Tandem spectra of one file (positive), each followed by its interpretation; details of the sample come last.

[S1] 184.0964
picco 184.0962: 100 (precursor), picco 139.0386: 73 (C7H7O3+ (C2H7N lost)), picco 151.0722: 68, picco 125.0230: 44 (C6H5O3+ (C3H9N lost)), picco 139.0749: 37 (C8H11O2+ (CH3NO lost)), picco 125.0593: 36 (C7H9O2+ (C2H5NO lost))
picco 148.0752: 33 (C9H10NO+ (2 H2O lost)), picco 166.0855: 27 (C9H12NO2+ (H2O lost)), picco 167.0697: 21 (C9H11O3+ (NH3 lost)), picco 124.0754: 17 (C7H10NO+ (C2H4O2 lost))
Call: The ion is C9H14NO3+. (p = 0.91). It comes off at 0.5 min.

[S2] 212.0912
picco 57.0700: 100 (C4H9+), picco 152.0702: 44 (C8H10NO2+ (C2H4O2 lost)), picco 170.0806: 31 (C8H12NO3+ (C2H2O lost)), picco 165.0655: 21, picco 212.0935: 17 (precursor), picco 70.0650: 14 (C4H8N+)
picco 85.0646: 13 (C5H9O+), picco 194.0946: 13, picco 128.0339: 12 (C5H6NO3+ (C5H8O lost)), picco 195.0777: 11
Call: The ion is C10H14NO4+. (p = 0.99). It comes off at 0.5 min.

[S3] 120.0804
picco 120.0805: 100 (precursor), picco 103.0540: 20 (C8H7+ (NH3 lost)), picco 65.0386: 18 (C5H5+ (C3H5N lost)), picco 92.0492: 17 (C6H6N+ (C2H4 lost)), picco 93.0696: 13 (C7H9+ (HCN lost)), picco 91.0540: 8 (C7H7+ (CH3N lost))
picco 93.0333: 4, picco 79.0541: 3 (C6H7+ (C2H3N lost)), picco 95.0489: 2, picco 104.0573: 1
Call: The ion is C8H10N+. (p = 1.00). It comes off at 0.5 min.

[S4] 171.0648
picco 125.0593: 100 (C7H9O2+ (CH2O2 lost)), picco 125.0230: 67 (C6H5O3+ (C2H6O lost)), picco 111.0437: 28 (C6H7O2+ (C2H4O2 lost)), picco 97.0646: 23 (C6H9O+ (C2H2O3 lost)), picco 153.0178: 20, picco 148.9766: 18
picco 83.0489: 18 (C5H7O+ (C3H4O3 lost)), picco 89.0707: 16, picco 93.0332: 16 (C6H5O+ (C2H6O3 lost)), picco 153.0542: 16 (C8H9O3+ (H2O lost))
Call: C8H11O4+; most likely C8H10O4 as [M+H]+. No structure assigned. (p = 0.97). It comes off at 0.5 min.

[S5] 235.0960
picco 217.0852: 100 (C13H13O3+ (H2O lost)), picco 235.0958: 92 (precursor), picco 191.0697: 40 (C11H11O3+ (C2H4O lost)), picco 189.0905: 36 (C12H13O2+ (CH2O2 lost)), picco 193.0490: 33 (C10H9O4+ (C3H6 lost)), picco 175.0748: 32 (C11H11O2+ (C2H4O2 lost))
picco 161.0957: 17 (C11H13O+ (C2H2O3 lost)), picco 207.0645: 17 (C11H11O4+ (C2H4 lost)), picco 185.0592: 13 (C12H9O2+ (CH6O2 lost)), picco 217.0488: 12
Call: C13H15O4+; most likely C13H14O4 as [M+H]+. No structure assigned. (p = 0.81). It comes off at 0.5 min.

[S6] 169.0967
picco 169.0964: 100 (precursor), picco 70.0650: 38 (C4H8N+ (C4H5NO2 lost)), picco 109.0281: 37 (C6H5O2+ (C2H8N2 lost)), picco 151.0860: 35 (C8H11N2O+ (H2O lost)), picco 126.0546: 30 (C6H8NO2+ (C2H5N lost)), picco 81.0333: 20 (C5H5O+ (C3H8N2O lost))
picco 150.0908: 13, picco 98.0598: 10 (C5H8NO+ (C3H5NO lost)), picco 151.0732: 10, picco 109.0645: 9 (C7H9O+ (CH4N2O lost))
Call: Best ion formula, uncertain: C8H13N2O2+. (p = 0.78). It comes off at 0.5 min.

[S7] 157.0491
picco 111.0437: 100 (C6H7O2+ (CH2O2 lost)), picco 83.0489: 55 (C5H7O+ (C2H2O3 lost)), picco 139.0385: 36 (C7H7O3+ (H2O lost)), picco 97.0281: 26 (C5H5O2+ (C2H4O2 lost)), picco 157.0491: 14 (precursor), picco 67.0542: 13 (C5H7+ (C2H2O4 lost))
picco 121.0280: 12 (C7H5O2+ (2 H2O lost)), picco 55.0544: 10 (C4H7+), picco 93.0332: 8 (C6H5O+ (CH2O2 + H2O lost)), picco 65.0385: 5 (C5H5+ (C2H4O4 lost))
Call: The ion is C7H9O4+. (p = 1.00). It comes off at 0.6 min.

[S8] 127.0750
picco 81.0697: 100 (C6H9+ (CH2O2 lost)), picco 109.0645: 31 (C7H9O+ (H2O lost)), picco 57.0336: 29 (C3H5O+ (C4H6O lost)), picco 79.0540: 17 (C6H7+ (CH4O2 lost)), picco 81.0333: 13 (C5H5O+ (C2H6O lost)), picco 127.0747: 13 (precursor)
picco 71.0490: 7 (C4H7O+ (C3H4O lost)), picco 85.0645: 7 (C5H9O+ (C2H2O lost)), picco 109.0281: 6, picco 82.0729: 5
Call: The ion is C7H11O2+. (p = 1.00). It comes off at 0.6 min.

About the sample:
Organism: Alternaria
Acquired on: Q Exactive
Material: fungal culture extract
Method: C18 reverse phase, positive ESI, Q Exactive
Extract: ethyl acetate
Time: 3 weeks
Project: Chemical and Genetic Fungal Diversity
Tags: LCMS, ALTERNARIA
